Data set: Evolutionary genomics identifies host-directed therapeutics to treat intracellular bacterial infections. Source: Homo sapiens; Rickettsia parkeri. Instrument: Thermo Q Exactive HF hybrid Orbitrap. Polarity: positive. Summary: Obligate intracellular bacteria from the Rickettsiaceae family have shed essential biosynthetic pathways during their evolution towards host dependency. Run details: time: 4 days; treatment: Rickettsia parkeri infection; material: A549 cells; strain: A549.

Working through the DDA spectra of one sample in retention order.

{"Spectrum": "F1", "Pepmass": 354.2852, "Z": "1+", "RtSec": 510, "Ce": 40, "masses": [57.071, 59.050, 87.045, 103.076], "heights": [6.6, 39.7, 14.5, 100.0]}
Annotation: Likely formula C17H36O6 ([M+NH4]+, ion C17H40NO6+). Likely class: Organooxygen compounds.
Ranked candidates for C17H36O6 [M+NH4]+: CCCCOCCOCCOCOCCOCCOCCCC: 0.38; none of these: 0.62
Annotated peaks: 103.076: C5H11O2+; 87.045: C4H7O2+; 59.050: C3H7O+; 57.071: C4H9+

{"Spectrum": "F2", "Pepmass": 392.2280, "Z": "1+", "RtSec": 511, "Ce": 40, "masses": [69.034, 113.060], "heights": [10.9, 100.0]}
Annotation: Likely formula C18H30O8 ([M+NH4]+, ion C18H34NO8+).
Ranked candidates for C18H30O8 [M+NH4]+: C=C(C)C(=O)OCCOCCOCCOCCOCCOC(=O)C(=C)C: 0.53; none of these: 0.47
Annotated peaks: 113.060: C6H9O2+; 69.034: C4H5O+

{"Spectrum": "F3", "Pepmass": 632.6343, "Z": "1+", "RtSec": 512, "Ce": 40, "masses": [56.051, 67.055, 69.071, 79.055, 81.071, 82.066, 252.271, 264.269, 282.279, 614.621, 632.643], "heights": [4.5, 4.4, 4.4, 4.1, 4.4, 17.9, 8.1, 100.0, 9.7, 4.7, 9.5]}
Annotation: Head-group and chain ions give ceramide: Cer 18:1;O2/24:0, C42H83NO3, [M+H-H2O]+. Double-bond positions are not determined.
Annotated peaks: 632.643: C42H82NO2+ precursor; 252.271: C17H34N+; 82.066: C5H8N+; 81.071: C6H9+; 79.055: C6H7+; 69.071: C5H9+; 67.055: C5H7+; 56.051: C3H6N+

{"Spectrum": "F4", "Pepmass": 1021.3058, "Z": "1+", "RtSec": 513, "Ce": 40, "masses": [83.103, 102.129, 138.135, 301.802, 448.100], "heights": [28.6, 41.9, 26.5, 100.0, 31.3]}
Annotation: No confident match or formula.

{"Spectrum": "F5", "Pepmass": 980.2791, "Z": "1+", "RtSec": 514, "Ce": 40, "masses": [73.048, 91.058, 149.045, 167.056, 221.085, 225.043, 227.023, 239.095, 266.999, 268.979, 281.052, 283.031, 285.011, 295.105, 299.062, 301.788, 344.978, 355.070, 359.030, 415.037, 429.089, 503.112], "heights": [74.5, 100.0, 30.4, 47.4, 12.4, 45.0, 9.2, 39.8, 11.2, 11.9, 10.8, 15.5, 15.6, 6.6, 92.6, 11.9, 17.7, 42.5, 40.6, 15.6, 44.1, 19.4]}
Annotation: No annotation.

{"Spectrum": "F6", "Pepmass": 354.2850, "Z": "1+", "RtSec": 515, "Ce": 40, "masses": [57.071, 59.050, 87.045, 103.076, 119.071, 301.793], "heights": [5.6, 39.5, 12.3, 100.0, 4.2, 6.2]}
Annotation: Likely formula C17H36O6 ([M+NH4]+, ion C17H40NO6+). Likely class: Organooxygen compounds.
Ranked candidates for C17H36O6 [M+NH4]+: CCCCOCCOCCOCOCCOCCOCCCC: 0.38; none of these: 0.62
Annotated peaks: 119.071: C5H11O3+; 103.076: C5H11O2+; 87.045: C4H7O2+; 59.050: C3H7O+; 57.071: C4H9+

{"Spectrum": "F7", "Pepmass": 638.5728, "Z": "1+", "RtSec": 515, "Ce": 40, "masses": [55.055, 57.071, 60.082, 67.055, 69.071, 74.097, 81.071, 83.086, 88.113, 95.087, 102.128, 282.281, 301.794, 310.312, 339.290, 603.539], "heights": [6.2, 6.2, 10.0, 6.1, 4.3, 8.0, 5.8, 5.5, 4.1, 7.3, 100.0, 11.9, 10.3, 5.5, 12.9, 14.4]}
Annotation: Composition C39H76NO5+; not identified further. Likely class: Glycerolipids.
Annotated peaks: 603.539: C39H71O4+ loss of H2O + NH3; 310.312: C20H40NO+; 282.281: C18H36NO+; 95.087: C7H11+; 83.086: C6H11+; 81.071: C6H9+; 69.071: C5H9+; 67.055: C5H7+; 57.071: C4H9+; 55.055: C4H7+

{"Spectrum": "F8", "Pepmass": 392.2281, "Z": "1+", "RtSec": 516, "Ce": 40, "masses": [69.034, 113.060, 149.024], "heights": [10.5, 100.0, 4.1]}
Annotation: Likely formula C18H30O8 ([M+NH4]+, ion C18H34NO8+).
Ranked candidates for C18H30O8 [M+NH4]+: C=C(C)C(=O)OCCOCCOCCOCCOCCOC(=O)C(=C)C: 0.53; none of these: 0.47
Annotated peaks: 149.024: C8H5O3+; 113.060: C6H9O2+; 69.034: C4H5O+

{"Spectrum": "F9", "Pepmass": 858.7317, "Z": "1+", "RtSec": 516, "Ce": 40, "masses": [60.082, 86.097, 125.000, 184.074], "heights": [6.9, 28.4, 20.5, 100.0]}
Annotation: Level 3: PC O-42:1 | C50H100NO7P | [M+H]+. Only the total of carbons and double bonds is known.
Annotated peaks: 184.074: C5H15NO4P+; 125.000: C2H6O4P+; 86.097: C5H12N+; 60.082: C3H10N+

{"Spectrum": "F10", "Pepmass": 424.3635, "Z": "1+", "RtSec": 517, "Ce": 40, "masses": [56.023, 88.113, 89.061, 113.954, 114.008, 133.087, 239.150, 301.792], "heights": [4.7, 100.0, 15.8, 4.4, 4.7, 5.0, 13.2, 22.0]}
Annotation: Composition C22H50NO6+; not identified further. Likely class: Organooxygen compounds.
Annotated peaks: 239.150: C10H23O6+

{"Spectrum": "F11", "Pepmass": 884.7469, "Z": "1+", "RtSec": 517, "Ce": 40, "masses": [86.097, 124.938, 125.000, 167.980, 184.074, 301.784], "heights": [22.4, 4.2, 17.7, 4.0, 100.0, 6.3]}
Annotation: Level 3: PC O-44:2 | C52H102NO7P | [M+H]+. Sum composition; the individual chains are not resolved.
Annotated peaks: 184.074: C5H15NO4P+; 125.000: C2H6O4P+; 86.097: C5H12N+

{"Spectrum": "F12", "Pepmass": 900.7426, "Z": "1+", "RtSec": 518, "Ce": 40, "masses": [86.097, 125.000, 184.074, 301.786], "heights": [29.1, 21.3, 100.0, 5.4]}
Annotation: Fragments are those of a phosphatidylcholine. Mass fits PC 44:1, C52H102NO8P, as [M+H]+.
Annotated peaks: 184.074: C5H15NO4P+; 125.000: C2H6O4P+; 86.097: C5H12N+

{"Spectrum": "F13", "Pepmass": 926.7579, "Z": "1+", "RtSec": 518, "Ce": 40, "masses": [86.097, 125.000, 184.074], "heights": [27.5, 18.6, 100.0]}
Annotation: PC 46:2, C54H104NO8P, [M+H]+; phosphatidylcholine by its class-specific fragments. Only the total of carbons and double bonds is known.
Annotated peaks: 184.074: C5H15NO4P+; 125.000: C2H6O4P+; 86.097: C5H12N+

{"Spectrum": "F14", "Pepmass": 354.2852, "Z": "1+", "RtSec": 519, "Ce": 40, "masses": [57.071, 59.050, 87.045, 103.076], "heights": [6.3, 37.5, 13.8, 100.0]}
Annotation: Likely formula C17H36O6 ([M+NH4]+, ion C17H40NO6+). Likely class: Organooxygen compounds.
Ranked candidates for C17H36O6 [M+NH4]+: CCCCOCCOCCOCOCCOCCOCCCC: 0.38; none of these: 0.62
Annotated peaks: 103.076: C5H11O2+; 87.045: C4H7O2+; 59.050: C3H7O+; 57.071: C4H9+

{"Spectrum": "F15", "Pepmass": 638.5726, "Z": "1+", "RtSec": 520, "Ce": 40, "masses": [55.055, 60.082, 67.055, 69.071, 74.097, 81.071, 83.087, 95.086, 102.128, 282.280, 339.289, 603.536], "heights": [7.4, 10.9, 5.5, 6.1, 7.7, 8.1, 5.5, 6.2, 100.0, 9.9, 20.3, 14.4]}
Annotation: Composition C39H76NO5+; not identified further. Likely class: Glycerolipids.
Annotated peaks: 95.086: C7H11+; 83.087: C6H11+; 81.071: C6H9+; 69.071: C5H9+; 67.055: C5H7+; 55.055: C4H7+

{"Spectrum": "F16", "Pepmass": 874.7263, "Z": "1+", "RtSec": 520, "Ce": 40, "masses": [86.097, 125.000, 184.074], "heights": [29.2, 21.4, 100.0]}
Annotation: [M+H]+ of PC 42:0, C50H100NO8P (rule-based lipid annotation).
Annotated peaks: 184.074: C5H15NO4P+; 125.000: C2H6O4P+; 86.097: C5H12N+

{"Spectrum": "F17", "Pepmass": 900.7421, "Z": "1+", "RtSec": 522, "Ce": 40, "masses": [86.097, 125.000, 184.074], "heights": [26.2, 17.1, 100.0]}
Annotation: [M+H]+ of PC 44:1, C52H102NO8P (rule-based lipid annotation).
Annotated peaks: 184.074: C5H15NO4P+; 125.000: C2H6O4P+; 86.097: C5H12N+

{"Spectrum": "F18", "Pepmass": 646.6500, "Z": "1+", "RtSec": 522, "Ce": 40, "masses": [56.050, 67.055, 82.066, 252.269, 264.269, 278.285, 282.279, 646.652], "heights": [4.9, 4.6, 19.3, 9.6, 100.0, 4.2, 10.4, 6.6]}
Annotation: Cer 18:1;O2/25:0, C43H85NO3, [M+H-H2O]+; ceramide by its class-specific fragments. Double-bond positions are not determined.
Annotated peaks: 646.652: C43H84NO2+ precursor; 82.066: C5H8N+; 67.055: C5H7+; 56.050: C3H6N+

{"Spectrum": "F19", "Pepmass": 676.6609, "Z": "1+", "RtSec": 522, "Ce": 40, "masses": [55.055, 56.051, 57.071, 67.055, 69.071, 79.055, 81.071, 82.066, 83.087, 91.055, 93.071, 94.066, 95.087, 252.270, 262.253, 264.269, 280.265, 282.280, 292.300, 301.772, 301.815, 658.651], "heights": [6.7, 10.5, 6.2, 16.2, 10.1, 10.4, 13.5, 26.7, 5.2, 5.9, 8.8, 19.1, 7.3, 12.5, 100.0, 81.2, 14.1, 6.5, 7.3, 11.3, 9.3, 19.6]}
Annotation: [M+H]+ of Cer 44:2;O2, C44H85NO3 (rule-based lipid annotation).
Annotated peaks: 280.265: C18H34NO+; 252.270: C17H34N+; 95.087: C7H11+; 94.066: C6H8N+; 93.071: C7H9+; 91.055: C7H7+; 83.087: C6H11+; 82.066: C5H8N+; 81.071: C6H9+; 79.055: C6H7+; 69.071: C5H9+; 67.055: C5H7+; 57.071: C4H9+; 56.051: C3H6N+; 55.055: C4H7+

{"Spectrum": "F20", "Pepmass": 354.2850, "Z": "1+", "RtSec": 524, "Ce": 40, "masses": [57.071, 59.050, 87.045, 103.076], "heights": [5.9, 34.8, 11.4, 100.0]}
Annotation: Likely formula C17H36O6 ([M+NH4]+, ion C17H40NO6+). Likely class: Organooxygen compounds.
Ranked candidates for C17H36O6 [M+NH4]+: CCCCOCCOCCOCOCCOCCOCCCC: 0.38; none of these: 0.62
Annotated peaks: 103.076: C5H11O2+; 87.045: C4H7O2+; 59.050: C3H7O+; 57.071: C4H9+
